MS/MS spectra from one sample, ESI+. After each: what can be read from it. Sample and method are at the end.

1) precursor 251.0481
strong (>30%): 88.039 [C3H6NO2+] 120.044 [C7H6NO+] 147.055 [C8H7N2O+] 251.048 [precursor]
medium (5-30%): 122.027 164.017 [C8H6NOS+ (C3H5NO2 lost)] 177.047 [C9H9N2S+ (C2H2O3 lost)] 178.032 [C9H8NOS+ (C2H3NO2 lost)] 205.043 [C10H9N2OS+ (CH2O2 lost)]
weak (<5%): 86.990 [C3H3OS+] 120.081 [C8H10N+] 164.038 189.048 [C10H9N2S+ (CH2O3 lost)] 233.038 [C11H9N2O2S+ (H2O lost)]
Annotation: The ion is C11H11N2O3S+. Retention time: 1.6 min.

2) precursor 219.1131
strong (>30%): 84.045 [C4H6NO+] 91.054 [C7H7+] 136.076 [C8H10NO+ (C4H5NO lost)]
medium (5-30%): 83.061 [C4H7N2+] 101.071 [C4H9N2O+] 102.055 [C4H8NO2+] 219.114 [precursor]
Annotation: C12H15N2O2+; most likely C12H14N2O2 as [M+H]+. No structure assigned. Retention time: 1.7 min.

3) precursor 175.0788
strong (>30%): 69.070 [C5H9+]
medium (5-30%): 61.011 [C2H5S+] 73.065 [C4H9O+] 97.065 [C6H9O+ (C2H6OS lost)] 115.075 [C6H11O2+ (C2H4S lost)]
weak (<5%): 87.026 [C4H7S+ (C4H8O2 lost)]
Annotation: The ion is C8H15O2S+. Retention time: 1.8 min.

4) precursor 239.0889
strong (>30%): 71.049 [C4H7O+] 81.034 [C5H5O+] 91.054 [C7H7+] 113.060 [C6H9O2+] 117.070 [C9H9+] 131.086 [C10H11+] 135.081 [C9H11O+] 159.081 163.075 [C10H11O2+ (H5NaO3 lost)] 177.091 181.086 [C10H13O3+ (H3NaO2 lost)] 205.086 223.096
medium (5-30%): 93.070 [C7H9+] 95.049 [C6H7O+] 105.034 [C7H5O+] 121.065 [C8H9O+] 123.044 [C7H7O2+] 145.065 [C10H9O+ (H7NaO4 lost)] 149.096 187.075 195.101
Annotation: The ion is C10H16NaO5+. This ion alone may not settle the call. Retention time: 1.9 min.

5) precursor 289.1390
strong (>30%): 86.097 [C5H12N+] 132.102 [C6H14NO2+]
medium (5-30%): 70.029 [C3H4NO+] 88.039 [C3H6NO2+] 130.050 [C5H8NO3+] 158.045 [C6H8NO4+] 201.123 [C9H17N2O3+ (C3H4O3 lost)] 225.124 [C11H17N2O3+ (CH2O2 + H2O lost)] 247.129 [C10H19N2O5+ (C2H2O lost)]
weak (<5%): 155.118 [C8H15N2O+]
Annotation: C12H21N2O6+; most likely C12H20N2O6 as [M+H]+. No structure assigned. Likely class: Carboxylic acids and derivatives. Retention time: 1.9 min.

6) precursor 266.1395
strong (>30%): 85.029 [C4H5O2+] 130.050 266.138 [precursor]
medium (5-30%): 60.081 [C3H10N+] 84.045 105.034 [C7H5O+] 136.076 207.065 [C11H11O4+ (C3H9N lost)]
weak (<5%): 91.054 129.066
Annotation: [M]+ of C14H20NO4. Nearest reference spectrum Benzoyl-carnitine, C[N+](C)(C)CC(CC(=O)O)OC(=O)c1ccccc1; the fit is partial, so an isomer is as likely. Class: Benzenoids > Benzene and substituted derivatives. Retention time: 1.9 min.

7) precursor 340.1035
strong (>30%): 164.071 [C9H10NO2+]
medium (5-30%): 85.029 [C4H5O2+] 137.060 [C8H9O2+] 179.070 [C10H11O3+] 218.085 340.105 [precursor]
weak (<5%): 60.081 [C3H10N+] 113.023 [C5H5O3+] 131.034 [C5H7O4+] 141.018 [C6H5O4+] 165.074
Annotation: C15H18NO8+; most likely C15H17NO8 as [M+H]+. No structure assigned. Likely class: Organooxygen compounds. Retention time: 1.9 min.
Possible structures for C15H17NO8 [M+H]+ (probability): O=C1CCc2cc(OC3OC(C(=O)O)C(O)C(O)C3O)ccc2N1 27%; C=CC(=O)Nc1ccc(OC2OC(C(=O)O)C(O)C(O)C2O)cc1 4%; 5-Hydroxy-6-methoxyindole glucuronide, COc1cc2[nH]ccc2cc1OC1OC(C(=O)O)C(O)C(O)C1O 4%; something else 65%

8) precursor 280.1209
strong (>30%): 120.011 [C3H6NO2S+]
medium (5-30%): 74.006 [C2H4NS+] 85.029 [C4H5O2+] 88.039 [C3H6NO2+] 95.086 [C7H11+] 216.105 [C10H18NO2S+ (CH2O2 + H2O lost)] 217.089 [C10H17O3S+ (CH5NO2 lost)] 244.100 [C11H18NO3S+ (2 H2O lost)] 262.111 [C11H20NO4S+ (H2O lost)] 263.094 [C11H19O5S+ (NH3 lost)] 280.121 [precursor]
weak (<5%): 123.080 [C8H11O+] 127.058 [C7H11S+] 132.011 [C4H6NO2S+] 141.091 [C8H13O2+] 245.083 [C11H17O4S+ (H2O + NH3 lost)]
Annotation: C11H22NO5S+; most likely C11H21NO5S as [M+H]+. No structure assigned. Likely class: Carboxylic acids and derivatives. Retention time: 2.0 min.
Possible structures for C11H21NO5S [M+H]+ (probability): CCCCCC(O)C(SCC(N)C(=O)O)C(=O)O (in silico) 15%; something else 85%

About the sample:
Species: Homo sapiens
MS platform: Q Exactive
Study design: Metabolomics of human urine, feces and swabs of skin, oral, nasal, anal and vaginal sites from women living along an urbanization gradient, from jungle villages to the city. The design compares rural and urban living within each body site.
Run details: material: urine; extract: methanol; clinical group: healthy; method: C18 positive ESI, Q Exactive
Study: Amerindians UrbanizationGradient
Tags: feces, urine, skin, urban
